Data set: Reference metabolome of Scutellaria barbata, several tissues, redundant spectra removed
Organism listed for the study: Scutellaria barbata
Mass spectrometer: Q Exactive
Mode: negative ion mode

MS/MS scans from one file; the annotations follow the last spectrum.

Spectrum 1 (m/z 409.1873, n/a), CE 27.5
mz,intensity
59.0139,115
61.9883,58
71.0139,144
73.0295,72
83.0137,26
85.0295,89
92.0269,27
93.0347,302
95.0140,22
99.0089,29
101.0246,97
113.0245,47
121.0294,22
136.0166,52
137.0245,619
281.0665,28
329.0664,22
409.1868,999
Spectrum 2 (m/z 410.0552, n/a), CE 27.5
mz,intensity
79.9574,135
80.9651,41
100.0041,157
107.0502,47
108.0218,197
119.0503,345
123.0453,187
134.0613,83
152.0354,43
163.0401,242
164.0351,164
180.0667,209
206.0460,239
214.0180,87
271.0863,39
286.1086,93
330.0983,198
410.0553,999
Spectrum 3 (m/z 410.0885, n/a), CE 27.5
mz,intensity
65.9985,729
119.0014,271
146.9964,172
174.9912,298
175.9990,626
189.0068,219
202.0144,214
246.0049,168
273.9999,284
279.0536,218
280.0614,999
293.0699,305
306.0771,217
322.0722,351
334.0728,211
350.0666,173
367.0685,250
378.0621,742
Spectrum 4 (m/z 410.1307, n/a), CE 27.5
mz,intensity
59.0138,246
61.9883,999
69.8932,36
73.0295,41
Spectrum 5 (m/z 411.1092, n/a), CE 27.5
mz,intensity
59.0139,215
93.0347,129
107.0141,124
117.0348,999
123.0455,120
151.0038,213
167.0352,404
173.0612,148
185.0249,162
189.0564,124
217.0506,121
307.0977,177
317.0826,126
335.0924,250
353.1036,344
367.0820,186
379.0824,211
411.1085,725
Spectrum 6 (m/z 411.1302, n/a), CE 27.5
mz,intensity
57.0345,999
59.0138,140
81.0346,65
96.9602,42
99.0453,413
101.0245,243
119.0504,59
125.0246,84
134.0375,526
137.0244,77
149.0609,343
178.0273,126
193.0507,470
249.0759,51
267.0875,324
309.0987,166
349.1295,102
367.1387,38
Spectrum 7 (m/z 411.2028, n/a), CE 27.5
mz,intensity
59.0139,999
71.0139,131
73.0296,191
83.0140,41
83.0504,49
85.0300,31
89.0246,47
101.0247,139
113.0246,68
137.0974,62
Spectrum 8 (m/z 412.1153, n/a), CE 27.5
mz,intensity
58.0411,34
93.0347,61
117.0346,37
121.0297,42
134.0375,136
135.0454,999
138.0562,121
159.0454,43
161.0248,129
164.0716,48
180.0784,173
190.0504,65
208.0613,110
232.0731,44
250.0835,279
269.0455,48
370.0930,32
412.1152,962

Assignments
1 (409.1873): Assigned ions: 137.0245 C7H5O3-, 101.0246 C4H5O3-, 93.0347 C6H5O-, 85.0295 C4H5O2-, 71.0139 C3H3O2-, 59.0139 C2H3O2-. Likely formula C21H30O8 ([M-H]-, ion C21H29O8-). Confidence 0.96.
2 (410.0552): Fragments: 163.0401 C9H7O3-, 119.0503 C8H7O-. Likely formula C17H17NO9S ([M-H]-, ion C17H16NO9S-). Confidence 0.80.
Chance of each structure for C17H17NO9S [M-H]-: COc1ccc(OC(=O)N(CC(=O)O)Cc2ccc(OS(=O)(=O)O)cc2)cc1 (in silico): 10%; none of these: 90%
3 (410.0885): Main product ions: 378.0621 C20H12NO7-, 280.0614 C16H10NO4-. Ion formula probably C21H16NO8-. Confidence 0.60.
4 (410.1307): Formula only (level 4): ion C15H24NO12-; adduct uncertain.
5 (411.1092): Peaks explained: 379.0824 C21H15O7-, 353.1036 C20H17O6-, 335.0924 C20H15O5-, 167.0352 C8H7O4-, 117.0348 C8H5O-, 59.0139 C2H3O2-. Likely formula C22H20O8 ([M-H]-, ion C22H19O8-). Confidence 0.92.
6 (411.1302): Fragment formulas: 193.0507 C10H9O4-, 99.0453 C5H7O2-, 57.0345 C3H5O-. Likely formula C19H24O10 ([M-H]-, ion C19H23O10-). Likely class: Cinnamic acids and derivatives. Confidence 0.99.
7 (411.2028): Likely formula C21H32O8 ([M-H]-, ion C21H31O8-).
Chance of each structure for C21H32O8 [M-H]-: CC(=O)OCC1OC(OC(C)C=CC2C(C)=CC(=O)CC2(C)C)C(O)C(O)C1O: 29%; CC(=O)OC1C(OC(C)C=CC2C(C)=CC(=O)CC2(C)C)OC(CO)C(O)C1O (in silico): 3%; none of these: 68%
8 (412.1153): Fragments: 250.0835 C11H12N3O4-, 135.0454 C8H7O2-. Ion formula probably C20H18N3O7-. Confidence 0.79.
